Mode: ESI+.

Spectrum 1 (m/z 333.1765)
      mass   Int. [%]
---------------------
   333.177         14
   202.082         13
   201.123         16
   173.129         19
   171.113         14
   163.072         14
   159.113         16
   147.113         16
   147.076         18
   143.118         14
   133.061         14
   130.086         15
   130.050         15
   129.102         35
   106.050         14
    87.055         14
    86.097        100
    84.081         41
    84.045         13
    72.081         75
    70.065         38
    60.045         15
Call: Main product ions: 86.097 C5H12N+, 84.081 C5H10N+, 72.081 C4H10N+. Likely formula C13H24N4O6 ([M+H]+, ion C13H25N4O6+). RT 0.3 min.

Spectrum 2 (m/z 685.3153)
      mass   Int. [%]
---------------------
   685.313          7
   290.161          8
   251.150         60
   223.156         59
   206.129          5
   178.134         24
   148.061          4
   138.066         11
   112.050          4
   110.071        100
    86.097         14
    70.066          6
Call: Main product ions: 251.150 C12H19N4O2+, 223.156 C11H19N4O+, 178.134 C10H16N3+, 110.071 C5H8N3+. Ion formula C28H45N8O12+; adduct and structure open. Likely class: Polypeptides. RT 0.5 min.

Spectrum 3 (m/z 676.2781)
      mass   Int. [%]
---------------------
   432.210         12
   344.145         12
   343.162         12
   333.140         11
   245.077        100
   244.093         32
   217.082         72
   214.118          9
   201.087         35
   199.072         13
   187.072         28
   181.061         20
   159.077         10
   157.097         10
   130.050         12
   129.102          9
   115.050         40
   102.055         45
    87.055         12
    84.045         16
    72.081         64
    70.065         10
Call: Assigned ions: 245.077 C9H13N2O6+, 217.082 C8H13N2O5+, 201.087 C8H13N2O4+, 115.050 C4H7N2O2+, 102.055 C4H8NO2+, 72.081 C4H10N+. Likely formula C26H41N7O14 ([M+H]+, ion C26H42N7O14+). Likely class: Polypeptides. RT 0.5 min.
Possible structures for C26H41N7O14 [M+H]+ (probability): CC(NC(=O)C(CCC(=O)O)NC(=O)CNC(=O)CNC(=O)C(NC(=O)C(CCC(=O)O)NC(=O)C(N)CC(=O)O)C(C)C)C(=O)O (in silico): 0.15 | not listed: 0.85

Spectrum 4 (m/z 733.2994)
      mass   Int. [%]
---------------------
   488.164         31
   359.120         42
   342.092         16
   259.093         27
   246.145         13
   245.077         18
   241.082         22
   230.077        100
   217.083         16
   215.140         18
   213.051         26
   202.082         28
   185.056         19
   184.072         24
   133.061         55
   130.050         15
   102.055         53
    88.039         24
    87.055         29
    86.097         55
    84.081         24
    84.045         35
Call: Fragment formulas: 230.077 C8H12N3O5+, 133.061 C4H9N2O3+, 86.097 C5H12N+. Likely formula C28H44N8O15 ([M+H]+, ion C28H45N8O15+). Likely class: Polypeptides. RT 0.6 min.

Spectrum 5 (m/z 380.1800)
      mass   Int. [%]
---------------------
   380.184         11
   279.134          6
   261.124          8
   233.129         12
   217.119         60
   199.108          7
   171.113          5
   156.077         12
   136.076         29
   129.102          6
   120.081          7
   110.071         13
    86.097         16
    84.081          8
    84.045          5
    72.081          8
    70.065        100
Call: Main product ions: 233.129 C13H17N2O2+, 217.119 C9H17N2O4+, 136.076 C8H10NO+, 110.071 C5H8N3+, 86.097 C5H12N+, 70.065 C4H8N+. Likely formula C18H25N3O6 ([M+H]+, ion C18H26N3O6+). RT 0.6 min.
Possible structures for C18H25N3O6 [M+H]+ (probability): Tyr-Pro-Thr, CC(O)C(NC(=O)C1CCCN1C(=O)C(N)Cc1ccc(O)cc1)C(=O)O: 0.49 | Thr-Pro-Tyr, CC(O)C(N)C(=O)N1CCCC1C(=O)NC(Cc1ccc(O)cc1)C(=O)O: 0.04 | not listed: 0.47

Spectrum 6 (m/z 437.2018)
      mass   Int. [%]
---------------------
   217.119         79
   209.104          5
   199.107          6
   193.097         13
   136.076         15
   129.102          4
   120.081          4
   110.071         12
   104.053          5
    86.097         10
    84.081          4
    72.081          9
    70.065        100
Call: Likely formula C20H28N4O7 ([M+H]+, ion C20H29N4O7+). Likely class: Polypeptides. RT 0.7 min.
Possible structures for C20H28N4O7 [M+H]+ (probability): CC(O)C(NC(=O)C1CCCN1C(=O)C(Cc1ccc(O)cc1)NC(=O)CN)C(=O)O (in silico): 0.19 | not listed: 0.81

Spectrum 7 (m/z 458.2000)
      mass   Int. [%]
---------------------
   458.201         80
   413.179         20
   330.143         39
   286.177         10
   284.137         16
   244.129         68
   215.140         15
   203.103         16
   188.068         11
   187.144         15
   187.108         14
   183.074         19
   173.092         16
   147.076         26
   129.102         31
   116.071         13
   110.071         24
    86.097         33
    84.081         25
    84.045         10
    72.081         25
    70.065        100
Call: Fragment formulas: 244.129 C10H18N3O4+, 70.065 C4H8N+. Likely formula C20H29N5O6 ([M+Na]+, ion C20H29N5NaO6+). RT 0.8 min.

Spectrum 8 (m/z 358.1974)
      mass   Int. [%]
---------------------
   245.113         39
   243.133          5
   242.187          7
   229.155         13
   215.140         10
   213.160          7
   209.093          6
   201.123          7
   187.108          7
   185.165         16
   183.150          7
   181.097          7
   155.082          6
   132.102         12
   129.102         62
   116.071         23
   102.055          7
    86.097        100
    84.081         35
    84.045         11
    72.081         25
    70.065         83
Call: Likely formula C16H27N3O6 ([M+H]+, ion C16H28N3O6+). Likely class: Carboxylic acids and derivatives. RT 0.9 min.
Possible structures for C16H27N3O6 [M+H]+ (probability): Pro-Glu-Ile, CCC(C)C(NC(=O)C(CCC(=O)O)NC(=O)C1CCCN1)C(=O)O: 0.12 | Glu-Ile-Pro, CCC(C)C(NC(=O)C(N)CCC(=O)O)C(=O)N1CCCC1C(=O)O: 0.03 | not listed: 0.85

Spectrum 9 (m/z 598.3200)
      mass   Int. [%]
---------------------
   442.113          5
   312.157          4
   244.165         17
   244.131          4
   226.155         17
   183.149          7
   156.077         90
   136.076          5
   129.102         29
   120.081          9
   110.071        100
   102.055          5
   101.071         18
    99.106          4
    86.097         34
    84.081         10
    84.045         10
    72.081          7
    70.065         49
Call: Main product ions: 156.077 C6H10N3O2+, 110.071 C5H8N3+, 86.097 C5H12N+, 70.065 C4H8N+. Likely formula C26H43N7O9 ([M+H]+, ion C26H44N7O9+). RT 0.9 min.

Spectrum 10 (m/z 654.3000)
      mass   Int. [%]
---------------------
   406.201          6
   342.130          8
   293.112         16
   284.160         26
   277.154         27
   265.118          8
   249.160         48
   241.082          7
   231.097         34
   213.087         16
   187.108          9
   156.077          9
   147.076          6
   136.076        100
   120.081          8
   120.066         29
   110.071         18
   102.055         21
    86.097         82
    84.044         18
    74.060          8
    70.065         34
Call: Likely formula C29H43N5O12 ([M+H]+, ion C29H44N5O12+). Likely class: Polypeptides. RT 1.0 min.
Possible structures for C29H43N5O12 [M+H]+ (probability): CC(C)CC(N)C(=O)NC(Cc1ccc(O)cc1)C(=O)NC(CCC(=O)O)C(=O)NC(CCC(=O)O)C(=O)NC(C(=O)O)C(C)O (in silico): 0.16 | not listed: 0.84

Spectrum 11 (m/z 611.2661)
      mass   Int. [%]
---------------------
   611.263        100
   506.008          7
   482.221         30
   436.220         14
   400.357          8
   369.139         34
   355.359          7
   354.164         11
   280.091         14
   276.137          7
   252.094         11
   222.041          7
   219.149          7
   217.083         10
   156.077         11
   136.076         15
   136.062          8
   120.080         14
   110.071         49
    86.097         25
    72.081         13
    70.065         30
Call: Fragments: 110.071 C5H8N3+, 86.097 C5H12N+, 70.065 C4H8N+. Likely formula C24H40N6O11 ([M+Na]+, ion C24H40N6NaO11+). RT 1.1 min.

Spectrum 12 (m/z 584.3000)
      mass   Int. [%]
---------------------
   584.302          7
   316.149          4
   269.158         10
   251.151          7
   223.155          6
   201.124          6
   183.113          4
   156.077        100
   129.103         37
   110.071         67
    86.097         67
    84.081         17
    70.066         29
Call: Main product ions: 156.077 C6H10N3O2+, 110.071 C5H8N3+. Likely formula C25H41N7O9 ([M+H]+, ion C25H42N7O9+). Likely class: Polypeptides. RT 1.7 min.
Possible structures for C25H41N7O9 [M+H]+ (probability): CC(C)CC(N)C(=O)NC(CO)C(=O)NC(CC(=O)O)C(=O)NC(CC(C)C)C(=O)NC(Cc1cnc[nH]1)C(=O)O (in silico): 0.07 | CCC(C)C(NC(=O)C(CC(=O)O)NC(=O)C(CCCCN)NC(=O)C(C)O)C(=O)NC(Cc1cnc[nH]1)C(=O)O (in silico): 0.03 | not listed: 0.90

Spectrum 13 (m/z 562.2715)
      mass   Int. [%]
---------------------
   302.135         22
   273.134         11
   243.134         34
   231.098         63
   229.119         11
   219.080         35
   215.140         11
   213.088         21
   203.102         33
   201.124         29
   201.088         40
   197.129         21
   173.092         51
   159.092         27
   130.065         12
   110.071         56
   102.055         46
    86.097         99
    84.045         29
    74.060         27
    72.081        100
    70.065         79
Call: Fragments: 231.098 C9H15N2O5+, 173.092 C7H13N2O3+, 110.071 C5H8N3+, 86.097 C5H12N+, 72.081 C4H10N+, 70.065 C4H8N+. Likely formula C23H39N5O11 ([M+H]+, ion C23H40N5O11+). RT 1.8 min.

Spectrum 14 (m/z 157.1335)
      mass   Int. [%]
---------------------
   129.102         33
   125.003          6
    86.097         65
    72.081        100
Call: Main product ions: 86.097 C5H12N+, 72.081 C4H10N+. Ion formula C8H17N2O+; adduct and structure open. RT 1.8 min.

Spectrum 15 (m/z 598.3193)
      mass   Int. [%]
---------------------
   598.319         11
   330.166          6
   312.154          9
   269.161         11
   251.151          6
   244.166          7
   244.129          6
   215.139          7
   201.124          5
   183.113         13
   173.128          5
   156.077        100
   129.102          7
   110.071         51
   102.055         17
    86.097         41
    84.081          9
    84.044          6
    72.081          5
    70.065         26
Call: Main product ions: 156.077 C6H10N3O2+, 110.071 C5H8N3+, 86.097 C5H12N+, 70.065 C4H8N+. Likely formula C26H43N7O9 ([M+H]+, ion C26H44N7O9+). RT 2.3 min.

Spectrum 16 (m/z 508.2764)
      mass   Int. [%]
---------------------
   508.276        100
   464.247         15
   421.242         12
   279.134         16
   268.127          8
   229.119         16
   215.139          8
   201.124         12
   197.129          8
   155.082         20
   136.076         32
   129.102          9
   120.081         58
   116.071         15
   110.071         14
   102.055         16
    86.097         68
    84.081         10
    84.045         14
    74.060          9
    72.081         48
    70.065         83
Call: Ion formula C24H38N5O7+; adduct and structure open. Another ion of the same compound would help confirm this. RT 2.3 min.

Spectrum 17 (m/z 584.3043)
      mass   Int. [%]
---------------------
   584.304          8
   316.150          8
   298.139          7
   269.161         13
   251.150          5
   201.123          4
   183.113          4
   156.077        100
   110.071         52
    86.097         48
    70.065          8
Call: Ion formula C25H42N7O9+; adduct and structure open. Likely class: Polypeptides. RT 2.3 min.

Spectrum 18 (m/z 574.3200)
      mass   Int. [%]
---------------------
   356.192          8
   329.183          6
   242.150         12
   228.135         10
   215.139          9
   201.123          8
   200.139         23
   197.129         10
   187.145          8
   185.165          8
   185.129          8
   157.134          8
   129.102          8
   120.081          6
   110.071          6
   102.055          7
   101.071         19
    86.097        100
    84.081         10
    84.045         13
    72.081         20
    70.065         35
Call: Ion formula C24H44N7O9+; adduct and structure open. Another ion of the same compound would help confirm this. RT 2.4 min.

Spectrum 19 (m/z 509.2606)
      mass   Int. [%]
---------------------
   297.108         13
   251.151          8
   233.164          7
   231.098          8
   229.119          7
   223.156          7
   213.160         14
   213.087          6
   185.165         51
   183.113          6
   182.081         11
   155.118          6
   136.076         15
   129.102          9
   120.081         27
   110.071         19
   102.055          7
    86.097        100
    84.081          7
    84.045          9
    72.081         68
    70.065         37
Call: Likely formula C24H36N4O8 ([M+H]+, ion C24H37N4O8+). RT 2.4 min.

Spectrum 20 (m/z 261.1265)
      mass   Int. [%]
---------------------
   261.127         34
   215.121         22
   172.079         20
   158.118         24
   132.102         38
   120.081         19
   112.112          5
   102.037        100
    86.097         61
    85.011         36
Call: Assigned ions: 102.037 C4H8NS+, 86.097 C5H12N+. Likely formula C11H20N2O3S ([M+H]+, ion C11H21N2O3S+). Likely class: Carboxylic acids and derivatives. RT 2.4 min.

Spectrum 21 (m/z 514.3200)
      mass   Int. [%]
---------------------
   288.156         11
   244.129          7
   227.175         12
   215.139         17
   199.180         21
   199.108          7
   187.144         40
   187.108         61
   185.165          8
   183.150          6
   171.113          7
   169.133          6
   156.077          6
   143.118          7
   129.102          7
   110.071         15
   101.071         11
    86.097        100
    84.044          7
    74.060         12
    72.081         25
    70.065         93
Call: Likely formula C24H43N5O7 ([M+H]+, ion C24H44N5O7+). RT 2.5 min.

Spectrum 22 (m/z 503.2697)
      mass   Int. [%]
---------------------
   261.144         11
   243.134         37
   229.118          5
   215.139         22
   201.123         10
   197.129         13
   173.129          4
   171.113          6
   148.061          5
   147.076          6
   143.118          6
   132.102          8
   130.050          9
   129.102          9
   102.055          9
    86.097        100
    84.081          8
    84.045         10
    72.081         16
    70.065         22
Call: Fragments: 243.134 C11H19N2O4+, 215.139 C10H19N2O3+, 86.097 C5H12N+, 70.065 C4H8N+. Ion formula C22H39N4O9+; adduct and structure open. Likely class: Polypeptides. RT 2.5 min.

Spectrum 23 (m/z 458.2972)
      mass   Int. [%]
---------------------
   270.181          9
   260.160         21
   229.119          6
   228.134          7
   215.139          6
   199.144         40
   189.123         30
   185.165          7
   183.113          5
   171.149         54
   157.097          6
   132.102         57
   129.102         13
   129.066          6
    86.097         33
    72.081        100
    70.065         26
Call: Likely formula C21H39N5O6 ([M+H]+, ion C21H40N5O6+). RT 2.6 min.
Possible structures for C21H39N5O6 [M+H]+ (probability): CC(C)CC(NC(=O)CNC(=O)C(C)NC(=O)C(NC(=O)C(N)C(C)C)C(C)C)C(=O)O (in silico): 0.11 | not listed: 0.89

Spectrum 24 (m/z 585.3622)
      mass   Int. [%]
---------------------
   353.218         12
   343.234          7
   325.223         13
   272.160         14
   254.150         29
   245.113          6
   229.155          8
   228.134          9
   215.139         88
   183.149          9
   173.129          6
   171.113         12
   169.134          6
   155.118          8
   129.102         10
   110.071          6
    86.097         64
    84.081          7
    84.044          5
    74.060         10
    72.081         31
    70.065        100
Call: Fragments: 215.139 C10H19N2O3+, 86.097 C5H12N+, 72.081 C4H10N+, 70.065 C4H8N+. Likely formula C27H48N6O8 ([M+H]+, ion C27H49N6O8+). Likely class: Polypeptides. RT 2.8 min.

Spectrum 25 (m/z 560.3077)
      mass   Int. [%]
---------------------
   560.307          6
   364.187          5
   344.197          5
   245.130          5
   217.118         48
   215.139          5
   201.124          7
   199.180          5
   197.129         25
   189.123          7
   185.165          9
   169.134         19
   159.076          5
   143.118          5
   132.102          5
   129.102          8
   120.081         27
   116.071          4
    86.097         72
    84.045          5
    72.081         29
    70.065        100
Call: Fragment formulas: 86.097 C5H12N+, 70.065 C4H8N+. Likely formula C28H41N5O7 ([M+H]+, ion C28H42N5O7+). Likely class: Polypeptides. RT 2.9 min.
Possible structures for C28H41N5O7 [M+H]+ (probability): CC(C)C(N)C(=O)N1CCCC1C(=O)NC(Cc1ccccc1)C(=O)N1CCCC1C(=O)NC(C(=O)O)C(C)O (in silico): 0.10 | CC(C)C(NC(=O)C1CCCN1)C(=O)NC(Cc1ccccc1)C(=O)N1CCCC1C(=O)NC(C(=O)O)C(C)O (in silico): 0.05 | not listed: 0.85

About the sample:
Sample origin: Mus musculus
MS platform: Q Exactive
Study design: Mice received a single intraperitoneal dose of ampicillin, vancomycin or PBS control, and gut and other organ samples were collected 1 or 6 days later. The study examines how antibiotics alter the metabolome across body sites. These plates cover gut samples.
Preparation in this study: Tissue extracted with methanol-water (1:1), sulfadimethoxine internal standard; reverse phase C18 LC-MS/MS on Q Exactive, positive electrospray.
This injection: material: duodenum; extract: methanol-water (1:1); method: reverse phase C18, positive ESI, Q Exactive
Title: ABX 3D Mouse Plates 1-16
